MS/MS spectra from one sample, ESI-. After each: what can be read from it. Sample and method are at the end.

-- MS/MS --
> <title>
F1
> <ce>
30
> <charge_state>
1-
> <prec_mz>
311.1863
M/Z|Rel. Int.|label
83.0250|53.5|
223.2074|100.0|C15H27O- loss of C2O4
235.9747|31.8|
267.1961|68.6|C16H27O3- loss of CO2
ID: Ion formula C17H27O5-; adduct and structure open. Retention 23.9 min.

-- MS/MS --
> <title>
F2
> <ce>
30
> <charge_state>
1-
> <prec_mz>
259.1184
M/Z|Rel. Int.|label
59.0136|30.0|C2H3O2-
87.0088|23.2|C3H3O3-
121.0297|100.0|C7H5O2-
148.9712|24.1|
201.0749|25.3|
259.1194|68.9|C12H19O6- (precursor)
ID: Ion formula C12H19O6-; adduct and structure open. Retention 23.7 min.

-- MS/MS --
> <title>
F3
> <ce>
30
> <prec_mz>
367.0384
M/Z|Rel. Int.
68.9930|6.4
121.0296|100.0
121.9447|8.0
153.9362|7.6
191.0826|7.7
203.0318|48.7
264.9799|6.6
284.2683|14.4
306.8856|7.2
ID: Unknown. Retention 23.7 min.

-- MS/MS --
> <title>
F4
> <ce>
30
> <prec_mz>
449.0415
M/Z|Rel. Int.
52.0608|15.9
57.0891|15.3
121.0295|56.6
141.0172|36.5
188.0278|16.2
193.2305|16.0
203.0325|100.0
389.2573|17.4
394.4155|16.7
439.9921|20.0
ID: No annotation. Retention 23.9 min.

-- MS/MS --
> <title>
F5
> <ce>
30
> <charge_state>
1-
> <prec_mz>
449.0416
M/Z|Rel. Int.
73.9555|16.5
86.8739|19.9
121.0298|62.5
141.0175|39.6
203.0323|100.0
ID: No confident match or formula. Retention 23.8 min.

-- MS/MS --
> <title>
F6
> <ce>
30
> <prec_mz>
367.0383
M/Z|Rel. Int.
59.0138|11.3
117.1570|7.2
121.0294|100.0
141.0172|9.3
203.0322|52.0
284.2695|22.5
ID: Not annotated. Retention 23.9 min.

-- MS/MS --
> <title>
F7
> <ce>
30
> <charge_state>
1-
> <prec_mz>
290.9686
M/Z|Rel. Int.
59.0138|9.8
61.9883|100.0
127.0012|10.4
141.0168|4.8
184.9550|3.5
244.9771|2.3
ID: Unassigned. Retention 23.8 min.

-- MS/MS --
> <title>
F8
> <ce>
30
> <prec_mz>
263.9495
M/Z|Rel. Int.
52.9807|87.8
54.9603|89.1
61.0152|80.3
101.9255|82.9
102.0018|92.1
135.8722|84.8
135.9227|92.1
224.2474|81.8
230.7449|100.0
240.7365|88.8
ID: No annotation. Retention 23.7 min.

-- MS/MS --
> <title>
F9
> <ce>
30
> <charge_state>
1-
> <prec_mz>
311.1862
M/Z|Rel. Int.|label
138.1458|21.2|
146.9663|24.0|
223.2069|100.0|C15H27O- loss of C2O4
267.1959|33.1|C16H27O3- loss of CO2
ID: Ion formula C17H27O5-; adduct and structure open. Retention 23.7 min.

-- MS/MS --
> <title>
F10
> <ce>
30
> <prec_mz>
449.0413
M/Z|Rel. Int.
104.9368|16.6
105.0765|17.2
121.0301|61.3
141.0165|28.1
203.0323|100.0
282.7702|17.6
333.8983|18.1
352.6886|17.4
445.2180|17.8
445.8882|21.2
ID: No confident match or formula. Retention 23.7 min.

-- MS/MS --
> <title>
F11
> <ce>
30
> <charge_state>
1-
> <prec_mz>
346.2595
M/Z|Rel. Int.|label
59.0138|100.0|C2H3O2-
61.9882|5.0|
116.9722|3.0|
119.9470|5.4|
121.0293|11.1|C7H5O2-
121.9440|2.1|
146.9653|2.3|
235.9736|27.3|
265.0490|2.1|
ID: Ion formula C18H36NO5-; adduct and structure open. Retention 23.7 min.
Possible structures for C16H33NO3 [M+CH3COO]- (probability): Lauryl diethanolamide, CCCCCCCCCCCC(=O)N(CCO)CCO, p=0.28 | N-[2-(2-hydroxyethoxy)ethyl]dodecanamide, CCCCCCCCCCCC(=O)NCCOCCO, p=0.04 | none of these, p=0.68

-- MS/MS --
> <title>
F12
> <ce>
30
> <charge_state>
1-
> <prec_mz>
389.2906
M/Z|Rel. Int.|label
59.0138|100.0|C2H3O2-
143.9915|3.1|
ID: Ion formula C21H41O6-; adduct and structure open. Retention 23.7 min.

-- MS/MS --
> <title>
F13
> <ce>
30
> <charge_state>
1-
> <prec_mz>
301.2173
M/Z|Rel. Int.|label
59.0138|21.4|C2H3O2-
121.0295|100.0|C7H5O2-
124.8509|8.2|
ID: Ion formula C20H29O2-; adduct and structure open. Retention 23.7 min.

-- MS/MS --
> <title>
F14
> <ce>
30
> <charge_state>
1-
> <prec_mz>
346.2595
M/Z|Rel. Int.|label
59.0138|100.0|C2H3O2-
154.9716|7.4|
198.1262|7.1|
235.9466|6.0|
235.9746|28.3|
ID: Ion formula C18H36NO5-; adduct and structure open. Retention 23.8 min.

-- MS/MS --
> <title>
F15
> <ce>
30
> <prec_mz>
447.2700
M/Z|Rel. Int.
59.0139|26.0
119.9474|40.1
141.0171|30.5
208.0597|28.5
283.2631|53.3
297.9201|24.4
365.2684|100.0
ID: No annotation. Retention 23.7 min.

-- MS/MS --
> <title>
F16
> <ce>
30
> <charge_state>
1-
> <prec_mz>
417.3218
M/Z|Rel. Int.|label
59.0138|100.0|C2H3O2-
61.9882|3.5|
146.9662|2.6|
171.0260|3.2|
ID: Ion formula C23H45O6-; adduct and structure open. Retention 23.7 min.

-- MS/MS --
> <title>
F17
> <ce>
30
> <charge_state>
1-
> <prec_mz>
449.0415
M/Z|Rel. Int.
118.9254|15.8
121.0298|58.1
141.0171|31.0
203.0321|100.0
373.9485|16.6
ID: No annotation. Retention 23.6 min.

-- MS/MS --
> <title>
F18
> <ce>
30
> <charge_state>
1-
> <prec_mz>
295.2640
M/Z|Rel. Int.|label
53.0585|13.8|
59.0142|24.4|C2H3O2-
100.9336|15.0|
135.1188|12.8|C10H15-
295.2658|100.0|C19H35O2- (precursor)
ID: Ion formula C19H35O2-; adduct and structure open. Retention 23.7 min.

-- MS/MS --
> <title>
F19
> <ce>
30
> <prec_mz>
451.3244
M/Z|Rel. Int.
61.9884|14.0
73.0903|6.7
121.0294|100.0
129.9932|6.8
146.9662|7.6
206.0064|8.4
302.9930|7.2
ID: Not annotated. Retention 23.7 min.

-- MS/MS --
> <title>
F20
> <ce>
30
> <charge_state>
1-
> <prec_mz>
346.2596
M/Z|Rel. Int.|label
59.0138|100.0|C2H3O2-
61.9883|5.0|
119.9469|5.5|
121.0293|9.2|C7H5O2-
121.9440|2.2|
146.9661|2.4|
235.9738|26.8|
265.0488|2.1|
ID: Ion formula C18H36NO5-; adduct and structure open. Retention 23.9 min.
Possible structures for C16H33NO3 [M+CH3COO]- (probability): Lauryl diethanolamide, CCCCCCCCCCCC(=O)N(CCO)CCO, p=0.28 | N-[2-(2-hydroxyethoxy)ethyl]dodecanamide, CCCCCCCCCCCC(=O)NCCOCCO, p=0.04 | none of these, p=0.68

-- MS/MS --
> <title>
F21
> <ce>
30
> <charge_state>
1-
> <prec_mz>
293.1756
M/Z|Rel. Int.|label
61.9883|19.5|
65.8934|13.4|
67.0063|14.3|
144.0304|13.2|
192.1157|18.5|C12H16O2-•
193.1597|100.0|C13H21O-
236.1051|17.5|C13H16O4-•
249.1867|59.5|C16H25O2- loss of CO2
263.1870|13.0|
293.1772|49.8|C17H25O4- (precursor)
ID: Ion formula C17H25O4-; adduct and structure open. Retention 23.9 min.

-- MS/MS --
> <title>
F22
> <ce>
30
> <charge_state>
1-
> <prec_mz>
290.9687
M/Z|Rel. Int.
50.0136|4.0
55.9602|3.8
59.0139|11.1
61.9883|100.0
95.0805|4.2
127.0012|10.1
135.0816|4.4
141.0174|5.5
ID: No annotation. Retention 23.9 min.

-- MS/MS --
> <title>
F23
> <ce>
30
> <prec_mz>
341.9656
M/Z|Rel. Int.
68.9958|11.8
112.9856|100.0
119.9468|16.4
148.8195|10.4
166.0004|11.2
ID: No confident match or formula. Retention 23.9 min.

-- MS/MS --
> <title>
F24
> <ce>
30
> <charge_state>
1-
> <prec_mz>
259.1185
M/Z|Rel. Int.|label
59.0138|37.6|C2H3O2-
100.1273|27.6|
121.0297|100.0|C7H5O2-
150.1300|25.9|
259.1176|33.1|C12H19O6- (precursor)
ID: Ion formula C12H19O6-; adduct and structure open. Retention 23.8 min.

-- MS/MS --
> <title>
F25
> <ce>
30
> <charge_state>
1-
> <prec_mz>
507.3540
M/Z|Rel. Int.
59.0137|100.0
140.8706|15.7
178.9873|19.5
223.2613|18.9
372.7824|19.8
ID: Unknown. Retention 23.8 min.

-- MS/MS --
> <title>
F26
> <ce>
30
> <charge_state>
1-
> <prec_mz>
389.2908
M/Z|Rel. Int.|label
59.0139|100.0|C2H3O2-
143.9913|4.1|
ID: Ion formula C21H41O6-; adduct and structure open. Retention 23.7 min.

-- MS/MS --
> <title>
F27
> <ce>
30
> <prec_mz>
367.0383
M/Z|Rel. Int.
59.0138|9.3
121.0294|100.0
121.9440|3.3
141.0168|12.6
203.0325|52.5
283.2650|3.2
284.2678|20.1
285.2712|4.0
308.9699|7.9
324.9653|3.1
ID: Unassigned. Retention 23.8 min.

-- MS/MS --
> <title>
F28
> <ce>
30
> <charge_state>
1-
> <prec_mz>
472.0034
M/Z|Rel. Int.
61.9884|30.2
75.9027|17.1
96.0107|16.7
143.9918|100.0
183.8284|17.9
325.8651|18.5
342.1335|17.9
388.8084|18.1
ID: Unknown. Retention 23.8 min.

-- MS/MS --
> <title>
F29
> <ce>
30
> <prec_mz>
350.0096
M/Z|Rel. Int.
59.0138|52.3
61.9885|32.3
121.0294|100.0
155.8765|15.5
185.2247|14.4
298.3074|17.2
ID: Unknown. Retention 23.8 min.

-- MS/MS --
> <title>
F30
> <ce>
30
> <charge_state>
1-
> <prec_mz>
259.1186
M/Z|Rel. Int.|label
59.0136|40.2|C2H3O2-
87.0088|31.2|C3H3O3-
121.0295|100.0|C7H5O2-
172.1336|35.4|
259.1189|62.7|C12H19O6- (precursor)
ID: Ion formula C12H19O6-; adduct and structure open. Retention 23.6 min.

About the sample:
Sample origin: Caenorhabditis elegans
Instrument: Thermo Orbitrap ID-X Tribrid
Preparation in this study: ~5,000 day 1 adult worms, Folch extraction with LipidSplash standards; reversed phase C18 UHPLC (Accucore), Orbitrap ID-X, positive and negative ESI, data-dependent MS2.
This injection: method: negative mode lipidomics, C18; time: day 1 adult; medium: NGM plates with OP50, 51 mM NaCl; genotype: osm-8(dr170) ptr-23(dr180) double mutant; material: whole worms (day 1 adults)
Study: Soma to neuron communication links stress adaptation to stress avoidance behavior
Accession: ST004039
